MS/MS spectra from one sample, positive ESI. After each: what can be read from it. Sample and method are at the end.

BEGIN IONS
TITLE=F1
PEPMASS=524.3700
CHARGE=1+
383.350 100 C24H47O3+
522.598 45
384.356 41
352.354 35 C23H46NO+
522.304 20
225.075 17
104.107 16 C5H14NO+
198.855 15
184.070 14
481.276 14
169.052 14
286.312 14
348.223 14
164.921 13
228.133 13
274.149 13
213.115 12 C14H15NO+•
477.428 12
522.415 12
179.069 12 C10H11O3+
353.363 12
185.086 11
522.220 11
165.161 11
195.094 11
268.087 11
328.234 11
354.330 11
END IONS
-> Tentative composition C26H55NO7P+. Likely class: Glycerophospholipids. It comes off at 7.9 min.

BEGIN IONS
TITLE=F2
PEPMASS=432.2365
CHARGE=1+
119.086 100 C9H11+
135.079 29 C9H11O+
133.065 23 C9H9O+
107.088 20
120.089 18
134.064 9
129.054 9 C6H9O3+
213.118 7
201.166 6
194.991 6
157.099 6
166.047 6
177.128 6 C12H17O+
184.073 6
209.106 6
264.095 6
91.055 6 C7H7+
344.302 6
197.973 5
146.099 5
337.107 5
137.042 5
151.072 5
233.063 5
301.168 5
132.012 5
192.126 5
229.999 5
END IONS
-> Composition C24H34NO6+; not identified further. It comes off at 5.9 min.

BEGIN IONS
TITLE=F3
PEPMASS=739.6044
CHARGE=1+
381.297 100
184.073 27 C9H12O4+•
382.299 23
383.303 7
558.482 4
683.482 4
185.078 3
380.288 3
379.282 2
437.808 2
END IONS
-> Composition C42H84NaO8+; not identified further. It comes off at 8.4 min.

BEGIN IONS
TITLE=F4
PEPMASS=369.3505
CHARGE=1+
147.116 100 C11H15+
95.087 48
161.131 47 C12H17+
109.101 38 C8H13+
107.085 35 C8H11+
175.145 30
133.102 27 C10H13+
105.071 25 C8H9+
159.113 23
121.100 23 C9H13+
119.085 22 C9H11+
369.350 22 precursor
149.135 21
201.159 21
135.117 21 C10H15+
148.121 17
256.255 16
187.145 15
97.100 15 C7H13+
205.197 14
229.190 14
217.195 12 C16H25+
267.030 12
123.118 12
191.179 11 C14H23+
287.272 11 C21H35+ loss of C6H10
147.070 10
220.219 10
END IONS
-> Composition C27H45+; not identified further. Likely class: Steroids and steroid derivatives. It comes off at 10.8 min.

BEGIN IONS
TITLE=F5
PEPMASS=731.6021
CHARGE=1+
184.072 100 C5H15NO4P+
339.281 15
337.270 10
185.076 7
340.296 7
379.282 7
506.383 6
388.239 5
619.612 5 C40H79N2O2+
341.295 5
612.586 5
397.250 5
232.087 5
477.219 5
589.550 5
427.307 5
295.331 5
390.261 5
567.948 5
592.558 5
132.995 5
568.294 5
392.311 5
326.210 4
401.267 4
155.010 4 C3H8O5P+
231.179 4
419.811 4
END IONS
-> SM 36:1;O2, C41H83N2O6P, [M+H]+; sphingomyelin by its class-specific fragments. It comes off at 7.6 min.

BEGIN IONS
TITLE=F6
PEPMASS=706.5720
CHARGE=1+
184.072 100 C5H15NO4P+
185.073 24
703.530 18
704.531 17
667.243 14
643.514 9
594.407 9
644.540 8
461.329 7
184.111 6 C13H14N+
263.104 6
139.086 6
186.081 6
467.537 6
606.461 6
124.088 5
484.324 5
591.399 5
409.268 5 C20H42O6P+
466.525 5
576.445 5
154.104 5
257.227 5 C19H29+
515.306 5
161.071 5
252.129 5
259.246 5
431.455 5
END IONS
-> [M+H]+ of PC O-31:0, C39H80NO7P (rule-based lipid annotation). Only the total of carbons and double bonds is known. It comes off at 10.6 min.

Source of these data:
Source: Homo sapiens
Instrument: maXis
Dose: pH 7
Treatment: culture in medium at set pH
Material: cystic fibrosis sputum
Clinical group: cystic fibrosis
Dataset: WinCF pH Experiment Dec 2015
Repository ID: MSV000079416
